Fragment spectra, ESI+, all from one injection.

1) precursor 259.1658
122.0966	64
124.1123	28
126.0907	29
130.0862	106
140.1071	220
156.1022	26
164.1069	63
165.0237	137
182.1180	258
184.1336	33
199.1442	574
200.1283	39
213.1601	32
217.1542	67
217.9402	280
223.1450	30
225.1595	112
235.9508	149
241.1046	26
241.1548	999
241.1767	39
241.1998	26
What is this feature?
Ion C12H23N2O4+, likely [M+H]+ of C12H22N2O4; structure open. Confidence 0.83. tR 10.9 min.
Peak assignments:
217.1542 C10H21N2O3+ (C2H2O lost)
241.1548 C12H21N2O3+ (H2O lost)

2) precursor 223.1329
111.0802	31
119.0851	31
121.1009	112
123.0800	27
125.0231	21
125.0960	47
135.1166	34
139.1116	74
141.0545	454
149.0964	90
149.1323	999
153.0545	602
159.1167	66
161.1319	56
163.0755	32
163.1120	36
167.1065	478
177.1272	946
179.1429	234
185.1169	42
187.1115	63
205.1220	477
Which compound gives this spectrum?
Ion C13H19O3+, likely [M+H]+ of C13H18O3; structure open. Confidence 0.87. tR 15.0 min.
Peak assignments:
121.1009 C9H13+
125.0960 C8H13O+ (C5H6O2 lost)
141.0545 C7H9O3+ (C6H10 lost)
149.0964 C10H13O+ (C3H6O2 lost)
149.1323 C11H17+ (C2H2O3 lost)
153.0545 C8H9O3+ (C5H10 lost)
159.1167 C12H15+ (CH2O2 + H2O lost)
161.1319 C12H17+ (CH2O3 lost)
167.1065 C10H15O2+ (C3H4O lost)
177.1272 C12H17O+ (CH2O2 lost)
179.1429 C12H19O+ (CO2 lost)
185.1169 C10H17O3+ (C3H2 lost)
187.1115 C13H15O+ (2 H2O lost)
205.1220 C13H17O2+ (H2O lost)

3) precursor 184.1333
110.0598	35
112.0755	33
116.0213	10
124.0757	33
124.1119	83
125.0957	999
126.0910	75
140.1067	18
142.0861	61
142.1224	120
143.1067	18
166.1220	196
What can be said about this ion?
Composition C10H18NO2+; not identified further. Confidence 0.99. tR 11.5 min.
Peak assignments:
124.1119 C8H14N+ (C2H4O2 lost)
125.0957 C8H13O+ (C2H5NO lost)
126.0910 C7H12NO+ (C3H6O lost)
142.1224 C8H16NO+ (C2H2O lost)
166.1220 C10H16NO+ (H2O lost)

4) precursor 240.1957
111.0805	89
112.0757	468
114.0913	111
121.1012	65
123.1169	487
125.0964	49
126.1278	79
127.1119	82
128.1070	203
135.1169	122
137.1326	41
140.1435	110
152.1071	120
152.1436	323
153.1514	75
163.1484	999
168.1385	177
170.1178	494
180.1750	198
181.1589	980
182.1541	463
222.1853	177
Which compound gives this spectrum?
Composition C14H26NO2+; not identified further. Confidence 0.95. tR 15.8 min.
Peak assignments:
111.0805 C7H11O+
112.0757 C6H10NO+
114.0913 C6H12NO+
121.1012 C9H13+
123.1169 C9H15+
125.0964 C8H13O+
126.1278 C8H16N+
127.1119 C8H15O+
128.1070 C7H14NO+
135.1169 C10H15+
137.1326 C10H17+
140.1435 C9H18N+
152.1071 C9H14NO+ (C5H12O lost)
152.1436 C10H18N+ (C4H8O2 lost)
163.1484 C12H19+ (C2H7NO2 lost)
168.1385 C10H18NO+ (C4H8O lost)
170.1178 C9H16NO2+ (C5H10 lost)
180.1750 C12H22N+ (C2H4O2 lost)
181.1589 C12H21O+ (C2H5NO lost)
182.1541 C11H20NO+ (C3H6O lost)
222.1853 C14H24NO+ (H2O lost)

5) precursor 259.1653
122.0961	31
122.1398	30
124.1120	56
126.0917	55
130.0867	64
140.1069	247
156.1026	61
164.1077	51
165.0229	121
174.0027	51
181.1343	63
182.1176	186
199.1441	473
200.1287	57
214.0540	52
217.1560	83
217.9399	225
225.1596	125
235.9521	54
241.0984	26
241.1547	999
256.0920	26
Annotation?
Ion C12H23N2O4+, likely [M+H]+ of C12H22N2O4; structure open. Confidence 0.82. tR 10.3 min.
Peak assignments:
124.1120 C8H14N+
126.0917 C7H12NO+
156.1026 C8H14NO2+
200.1287 C10H18NO3+ (C2H5NO lost)
241.1547 C12H21N2O3+ (H2O lost)

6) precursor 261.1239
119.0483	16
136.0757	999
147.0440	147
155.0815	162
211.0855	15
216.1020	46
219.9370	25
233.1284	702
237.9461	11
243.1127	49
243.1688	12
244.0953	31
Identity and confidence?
Ion C14H17N2O3+, likely [M+H]+ of C14H16N2O3; structure open. Confidence 0.73. tR 10.0 min.
Peak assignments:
136.0757 C8H10NO+
147.0440 C9H7O2+
155.0815 C7H11N2O2+
216.1020 C13H14NO2+ (CH3NO lost)
233.1284 C13H17N2O2+ (CO lost)
243.1127 C14H15N2O2+ (H2O lost)
Chance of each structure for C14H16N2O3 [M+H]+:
16% cyclo(tyrosyl-prolyl), O=C1NC(Cc2ccc(O)cc2)C(=O)N2CCCC12
84% none of these

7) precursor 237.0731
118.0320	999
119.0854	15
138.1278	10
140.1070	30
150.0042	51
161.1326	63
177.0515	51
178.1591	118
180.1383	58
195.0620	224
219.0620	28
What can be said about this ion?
Ion C8H17N2O2S2+, likely [M+H]+ of C8H16N2O2S2; structure open. Confidence 0.96. tR 10.2 min.
Peak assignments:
118.0320 C4H8NOS+
150.0042 C4H8NOS2+ (C4H9NO lost)
177.0515 C6H13N2S2+ (C2H4O2 lost)
195.0620 C6H15N2OS2+ (C2H2O lost)
Chance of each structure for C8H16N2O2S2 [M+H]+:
36% N-[2-(2-acetamidoethyldisulfanyl)ethyl]acetamide, CC(=O)NCCSSCCNC(C)=O
64% none of these

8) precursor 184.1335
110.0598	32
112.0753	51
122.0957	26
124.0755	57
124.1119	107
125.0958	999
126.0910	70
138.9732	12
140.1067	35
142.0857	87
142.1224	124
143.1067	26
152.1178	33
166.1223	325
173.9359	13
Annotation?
Composition C10H18NO2+; not identified further. Confidence 0.99. tR 10.9 min.
Peak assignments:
112.0753 C6H10NO+ (C4H8O lost)
124.0755 C7H10NO+ (C3H8O lost)
124.1119 C8H14N+ (C2H4O2 lost)
125.0958 C8H13O+ (C2H5NO lost)
126.0910 C7H12NO+ (C3H6O lost)
142.1224 C8H16NO+ (C2H2O lost)
166.1223 C10H16NO+ (H2O lost)

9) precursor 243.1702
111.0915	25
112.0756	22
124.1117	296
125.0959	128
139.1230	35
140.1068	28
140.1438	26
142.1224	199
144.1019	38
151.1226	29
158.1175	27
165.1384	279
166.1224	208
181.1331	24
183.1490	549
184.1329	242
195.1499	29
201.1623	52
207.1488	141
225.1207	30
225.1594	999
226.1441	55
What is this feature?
Ion C12H23N2O3+, likely [M+H]+ of C12H22N2O3; structure open. Confidence 0.93. tR 10.4 min.
Peak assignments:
124.1117 C8H14N+
125.0959 C8H13O+
142.1224 C8H16NO+
165.1384 C10H17N2+ (C2H6O3 lost)
166.1224 C10H16NO+ (C2H7NO2 lost)
183.1490 C10H19N2O+ (C2H4O2 lost)
184.1329 C10H18NO2+ (C2H5NO lost)
207.1488 C12H19N2O+ (2 H2O lost)
225.1594 C12H21N2O2+ (H2O lost)
226.1441 C12H20NO3+ (NH3 lost)

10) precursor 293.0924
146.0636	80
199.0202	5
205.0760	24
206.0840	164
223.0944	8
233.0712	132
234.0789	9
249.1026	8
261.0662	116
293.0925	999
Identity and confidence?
Ion C17H13N2O3+, likely [M+H]+ of C17H12N2O3; structure open. Confidence 0.97. tR 16.6 min.
Peak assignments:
205.0760 C14H9N2+ (C3H4O3 lost)
233.0712 C15H9N2O+ (C2H4O2 lost)
249.1026 C16H13N2O+ (CO2 lost)
261.0662 C16H9N2O2+ (CH4O lost)
293.0925 C17H13N2O3+ precursor
Chance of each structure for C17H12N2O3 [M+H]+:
35% methyl 5-(9H-pyrido[3,4-b]indol-1-yl)furan-2-carboxylate, COC(=O)c1ccc(-c2nccc3c2[nH]c2ccccc23)o1
4% COC(=O)c1ccc2[nH]c3[nH]c4ccccc4c3c(=O)c2c1
4% Phaitanthrin e, COC(=O)c1c2ccccc2n2c(=O)c3ccccc3[nH]c12
3% methyl 5-(5H-pyrido[4,3-b]indol-1-yl)furan-2-carboxylate, COC(=O)c1ccc(-c2nccc3[nH]c4ccccc4c23)o1
54% none of these

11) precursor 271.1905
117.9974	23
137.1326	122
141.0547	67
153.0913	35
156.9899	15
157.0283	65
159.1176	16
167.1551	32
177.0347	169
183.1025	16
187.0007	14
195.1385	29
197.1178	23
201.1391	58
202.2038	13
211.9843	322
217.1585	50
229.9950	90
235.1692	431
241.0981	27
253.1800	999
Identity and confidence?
Ion C15H27O4+, likely [M+H]+ of C15H26O4; structure open. Confidence 0.90. tR 14.7 min.
Peak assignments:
137.1326 C10H17+
141.0547 C7H9O3+
217.1585 C15H21O+ (3 H2O lost)
235.1692 C15H23O2+ (2 H2O lost)
253.1800 C15H25O3+ (H2O lost)

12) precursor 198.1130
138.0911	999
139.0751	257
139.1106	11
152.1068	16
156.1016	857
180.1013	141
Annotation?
Ion C10H16NO3+, likely [M+H]+ of C10H15NO3; structure open. Confidence 0.76. tR 10.8 min.
Peak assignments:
138.0911 C8H12NO+ (C2H4O2 lost)
139.0751 C8H11O2+ (C2H5NO lost)
156.1016 C8H14NO2+ (C2H2O lost)
180.1013 C10H14NO2+ (H2O lost)

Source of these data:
Source: Actinomycetes
Preparation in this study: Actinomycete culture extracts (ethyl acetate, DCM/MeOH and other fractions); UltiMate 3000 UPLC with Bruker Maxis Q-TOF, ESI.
Run details: extract: dichloromethane/methanol
Dataset: T ISH SEVEN STRAIN MODELLING
MassIVE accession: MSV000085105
